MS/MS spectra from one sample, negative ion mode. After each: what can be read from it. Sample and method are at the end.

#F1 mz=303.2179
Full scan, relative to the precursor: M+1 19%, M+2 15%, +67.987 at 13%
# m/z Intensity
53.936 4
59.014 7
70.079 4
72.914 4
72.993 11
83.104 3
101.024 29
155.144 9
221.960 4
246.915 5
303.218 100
Ion C16H31O5-, likely [M-H]- of C16H32O5; structure open. Likely class: Carboxylic acids and derivatives. Eluted at 810 s. Energy setting: 30.
Peak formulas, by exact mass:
59.014: C2H3O2-
72.993: C2HO3-
101.024: C4H5O3-
155.144: C10H19O-
303.218: precursor
Candidates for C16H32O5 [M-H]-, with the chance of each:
2-[2-(2-decoxyethoxy)ethoxy]acetic acid, CCCCCCCCCCOCCOCCOCC(=O)O (in silico) 0.19
2-(1-decoxy-3-methoxypropan-2-yl)oxyacetic acid, CCCCCCCCCCOCC(COC)OCC(=O)O 0.03
CCCCCC(CCC)COCCOCCOCC(=O)O (in silico) 0.03
other 0.75

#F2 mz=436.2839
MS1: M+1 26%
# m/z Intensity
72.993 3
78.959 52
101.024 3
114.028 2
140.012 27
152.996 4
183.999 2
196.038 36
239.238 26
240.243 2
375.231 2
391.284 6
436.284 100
The ion is C21H43NO6P-. Likely class: Glycerophospholipids. Eluted at 810 s. Energy setting: 30.
Peak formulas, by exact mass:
72.993: C2HO3-
78.959: O3P-
101.024: C4H5O3-
140.012: C2H7NO4P-
152.996: C3H6O5P-
196.038: C5H11NO5P-
239.238: C16H31O-
375.231: C19H36O5P- (C2H7NO lost)
436.284: precursor

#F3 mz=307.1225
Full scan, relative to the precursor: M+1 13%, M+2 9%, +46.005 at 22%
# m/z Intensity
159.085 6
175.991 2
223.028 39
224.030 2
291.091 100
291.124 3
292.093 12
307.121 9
Ion C13H23O6S-; neutral C13H24O6S, RDBE 2; structure open. Eluted at 814 s. Energy setting: 30.
Peak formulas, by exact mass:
159.085: C8H15OS-
223.028: C7H11O6S- (C6H12 lost)
291.091: C12H19O6S- (CH4 lost)
307.121: precursor

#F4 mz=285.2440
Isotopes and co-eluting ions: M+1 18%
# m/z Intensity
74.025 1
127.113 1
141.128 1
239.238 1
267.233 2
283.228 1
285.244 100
The ion is C17H33O3-. Eluted at 817 s. Energy setting: 30.
Peak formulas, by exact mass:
127.113: C8H15O-
141.128: C9H17O-
239.238: C16H31O- (CH2O2 lost)
267.233: C17H31O2- (H2O lost)
285.244: precursor

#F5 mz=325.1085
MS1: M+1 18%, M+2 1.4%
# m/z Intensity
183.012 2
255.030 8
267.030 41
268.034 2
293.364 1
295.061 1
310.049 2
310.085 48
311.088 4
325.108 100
Ion C19H17O5-, likely [M-H]- of C19H18O5; structure open. Likely class: Benzopyrans. Eluted at 819 s. Energy setting: 30.
Peak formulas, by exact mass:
310.085: C18H14O5-•
325.108: precursor

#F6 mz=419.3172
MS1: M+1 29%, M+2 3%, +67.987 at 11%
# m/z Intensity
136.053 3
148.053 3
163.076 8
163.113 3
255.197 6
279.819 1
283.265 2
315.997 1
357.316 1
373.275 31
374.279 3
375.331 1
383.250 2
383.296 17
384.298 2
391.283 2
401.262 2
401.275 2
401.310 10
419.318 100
The ion is C26H43O4-. Eluted at 819 s. Energy setting: 30.
Peak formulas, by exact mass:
136.053: C8H8O2-•
148.053: C9H8O2-•
163.076: C10H11O2-
163.113: C11H15O-
255.197: C15H27O3-
357.316: C25H41O- (CH2O3 lost)
373.275: C24H37O3- (C2H6O lost)
383.296: C26H39O2- (2 H2O lost)
419.318: precursor
Candidates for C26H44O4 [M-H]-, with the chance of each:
Obeticholic acid, CCC1C(O)C2C3CCC(C(C)CCC(=O)O)C3(C)CCC2C2(C)CCC(O)CC12 0.39
CC(CC(C)C1CCC2C3C(O)C(C)C4CC(O)CCC4(C)C3CCC12C)C(=O)O 0.08
CCC1(O)CC2CC(O)CCC2(C)C2CCC3(C)C(C(C)CCC(=O)O)CCC3C21 0.06
CCOC(=O)CCC(C)C1CCC2C3CCC4CC(O)CCC4(C)C3CC(O)C12C 0.03
other 0.44

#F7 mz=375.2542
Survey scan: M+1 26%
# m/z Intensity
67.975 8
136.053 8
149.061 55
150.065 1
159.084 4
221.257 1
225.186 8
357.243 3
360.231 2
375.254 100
Ion C23H35O4-, likely [M-H]- of C23H36O4; structure open. Eluted at 824 s. Energy setting: 30.
Peak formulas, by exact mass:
136.053: C8H8O2-•
149.061: C9H9O2-
225.186: C14H25O2-
357.243: C23H33O3- (H2O lost)
375.254: precursor
Candidates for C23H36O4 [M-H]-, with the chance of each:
9'-Carboxy-gamma-chromanol, Cc1c(O)cc2c(c1C)OC(C)(CCCC(C)CCCC(C)C(=O)O)CC2 0.35
other 0.65

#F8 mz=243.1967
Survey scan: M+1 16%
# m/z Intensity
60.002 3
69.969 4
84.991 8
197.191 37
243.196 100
The ion is C14H27O3-. Eluted at 825 s. Energy setting: 30.
Peak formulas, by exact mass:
197.191: C13H25O- (CH2O2 lost)
243.196: precursor

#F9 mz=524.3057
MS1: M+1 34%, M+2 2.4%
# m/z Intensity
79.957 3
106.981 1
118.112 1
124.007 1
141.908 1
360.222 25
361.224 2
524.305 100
Ion C28H46NO6S-, likely [M-H]- of C28H47NO6S; structure open. Eluted at 827 s. Energy setting: 30.
Peak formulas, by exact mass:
106.981: C2H3O3S-
124.007: C2H6NO3S-
360.222: C18H34NO4S-
524.305: precursor

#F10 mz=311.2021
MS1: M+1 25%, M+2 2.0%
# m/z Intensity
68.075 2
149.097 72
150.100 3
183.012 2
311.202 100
Ion C21H27O2-, likely [M-H]- of C21H28O2; structure open. Likely class: Benzene and substituted derivatives. Eluted at 830 s. Energy setting: 30.
Peak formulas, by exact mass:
149.097: C10H13O-
311.202: precursor
Candidates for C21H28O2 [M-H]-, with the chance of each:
4-tert-butyl-2-[(5-tert-butyl-2-hydroxyphenyl)methyl]phenol, CC(C)(C)c1ccc(O)c(Cc2cc(C(C)(C)C)ccc2O)c1 0.13
Cc1ccc(C(C)C)c(O)c1Cc1c(C)ccc(C(C)C)c1O 0.09
2-tert-butyl-6-[(3-tert-butyl-2-hydroxyphenyl)methyl]phenol, CC(C)(C)c1cccc(Cc2cccc(C(C)(C)C)c2O)c1O 0.05
4-butan-2-yl-2-[(5-butan-2-yl-2-hydroxyphenyl)methyl]phenol, CCC(C)c1ccc(O)c(Cc2cc(C(C)CC)ccc2O)c1 0.04
Cc1cc(Cc2cc(C)c(C(C)C)cc2O)c(O)cc1C(C)C 0.03
other 0.66

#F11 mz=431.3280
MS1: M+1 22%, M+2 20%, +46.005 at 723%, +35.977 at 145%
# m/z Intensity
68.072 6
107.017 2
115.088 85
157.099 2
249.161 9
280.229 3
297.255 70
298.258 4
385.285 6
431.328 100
Best ion formula, uncertain: C26H43N2O3-. This ion alone may not settle the call. Eluted at 830 s. Energy setting: 30.
Peak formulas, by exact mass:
115.088: C5H11N2O-
249.161: C14H21N2O2-
297.255: C17H33N2O2-
385.285: C24H37N2O2- (C2H6O lost)
431.328: precursor

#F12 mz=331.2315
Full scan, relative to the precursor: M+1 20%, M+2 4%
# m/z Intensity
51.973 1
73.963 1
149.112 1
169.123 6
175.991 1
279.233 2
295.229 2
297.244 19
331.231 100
Ion C18H35O3S-, likely [M-H]- of C18H36O3S; structure open. Likely class: Fatty Acyls. Eluted at 830 s. Energy setting: 30.
Peak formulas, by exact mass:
169.123: C10H17O2-
279.233: C18H31O2- (H4OS lost)
297.244: C18H33O3- (H2S lost)
331.231: precursor

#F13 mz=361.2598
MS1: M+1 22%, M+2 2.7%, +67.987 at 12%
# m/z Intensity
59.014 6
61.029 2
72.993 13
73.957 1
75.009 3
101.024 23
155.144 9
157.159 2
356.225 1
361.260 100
Ion C19H37O6-, likely [M-H]- of C19H38O6; structure open. Eluted at 831 s. Energy setting: 30.
Peak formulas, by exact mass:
59.014: C2H3O2-
61.029: C2H5O2-
72.993: C2HO3-
75.009: C2H3O3-
101.024: C4H5O3-
155.144: C10H19O-
157.159: C10H21O-
361.260: precursor
Candidates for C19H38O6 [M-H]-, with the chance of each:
2-[2-[2-(2-undecoxyethoxy)ethoxy]ethoxy]acetic acid, CCCCCCCCCCCOCCOCCOCCOCC(=O)O 0.15
CCCCCCCCCCOCCCOCCOCCOCC(=O)O (in silico) 0.14
other 0.71

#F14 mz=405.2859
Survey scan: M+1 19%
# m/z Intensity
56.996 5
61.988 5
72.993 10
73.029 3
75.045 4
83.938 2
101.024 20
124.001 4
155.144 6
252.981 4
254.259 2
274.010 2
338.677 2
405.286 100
The ion is C21H41O7-. Likely class: Carboxylic acids and derivatives. Eluted at 833 s. Energy setting: 30.
Peak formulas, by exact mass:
72.993: C2HO3-
73.029: C3H5O2-
75.045: C3H7O2-
101.024: C4H5O3-
155.144: C10H19O-
405.286: precursor

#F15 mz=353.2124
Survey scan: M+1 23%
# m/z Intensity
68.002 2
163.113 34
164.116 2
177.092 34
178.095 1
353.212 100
Ion C23H29O3-, likely [M-H]- of C23H30O3; structure open. Likely class: Benzene and substituted derivatives. Eluted at 835 s. Energy setting: 30.
Peak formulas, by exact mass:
163.113: C11H15O-
177.092: C11H13O2-
353.212: precursor
Candidates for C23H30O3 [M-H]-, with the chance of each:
Cc1cc(Cc2cc(C)cc(C(C)(C)C=O)c2O)c(O)c(C(C)(C)C)c1 (in silico) 0.10
Cc1cc(C(C)(C)C)cc(Cc2cc(C(C)(C)C)cc(C=O)c2O)c1O 0.09
Cc1cc(Cc2cc(C=O)cc(C(C)(C)C)c2O)c(O)c(C(C)(C)C)c1 (in silico) 0.04
bis(3-tert-butyl-2-hydroxy-5-methylphenyl)methanone, Cc1cc(C(=O)c2cc(C)cc(C(C)(C)C)c2O)c(O)c(C(C)(C)C)c1 0.03
other 0.74

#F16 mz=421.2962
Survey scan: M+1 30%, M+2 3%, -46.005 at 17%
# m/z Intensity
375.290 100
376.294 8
The ion is C25H41O5-. Eluted at 835 s. Energy setting: 30.
Peak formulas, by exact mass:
375.290: C24H39O3- (CH2O2 lost)

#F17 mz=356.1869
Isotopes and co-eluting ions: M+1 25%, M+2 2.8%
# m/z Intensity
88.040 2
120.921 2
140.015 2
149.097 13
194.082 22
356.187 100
Best ion formula, uncertain: C21H26NO4-. Eluted at 835 s. Energy setting: 30.
Peak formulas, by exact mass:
88.040: C3H6NO2-
149.097: C10H13O-
194.082: C10H12NO3-
356.187: precursor

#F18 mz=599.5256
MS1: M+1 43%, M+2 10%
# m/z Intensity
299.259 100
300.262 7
The ion is C36H71O6-. Likely class: Fatty Acyls. Eluted at 836 s. Energy setting: 30.
Peak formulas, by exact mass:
299.259: C18H35O3-

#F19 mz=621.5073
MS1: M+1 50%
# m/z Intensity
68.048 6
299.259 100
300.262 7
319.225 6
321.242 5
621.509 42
The ion is C36H70NaO6-. This ion alone may not settle the call. Eluted at 837 s. Energy setting: 30.
Peak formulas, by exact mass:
299.259: C18H35O3-
319.225: C18H32NaO3-
321.242: C20H33O3-
621.509: precursor

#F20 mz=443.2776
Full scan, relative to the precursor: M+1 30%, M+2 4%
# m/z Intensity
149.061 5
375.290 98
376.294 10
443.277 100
The ion is C25H40NaO5-. This ion alone may not settle the call. Eluted at 837 s. Energy setting: 30.
Peak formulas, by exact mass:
149.061: C9H9O2-
375.290: C24H39O3- (CHNaO2 lost)
443.277: precursor

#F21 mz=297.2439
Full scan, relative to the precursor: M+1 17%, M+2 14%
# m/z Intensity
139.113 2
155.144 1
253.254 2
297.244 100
The ion is C18H33O3-. Eluted at 843 s. Energy setting: 30.
Peak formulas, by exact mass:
139.113: C9H15O-
155.144: C10H19O-
253.254: C17H33O- (CO2 lost)
297.244: precursor

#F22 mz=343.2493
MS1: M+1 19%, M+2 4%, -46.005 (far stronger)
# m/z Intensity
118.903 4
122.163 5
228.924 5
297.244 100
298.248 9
The ion is C19H35O5-. Likely class: Fatty Acyls. Eluted at 844 s. Energy setting: 30.
Peak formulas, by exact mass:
297.244: C18H33O3- (CH2O2 lost)

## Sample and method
Mass spectrometer: Thermo Scientific Q Exactive Plus
Accession: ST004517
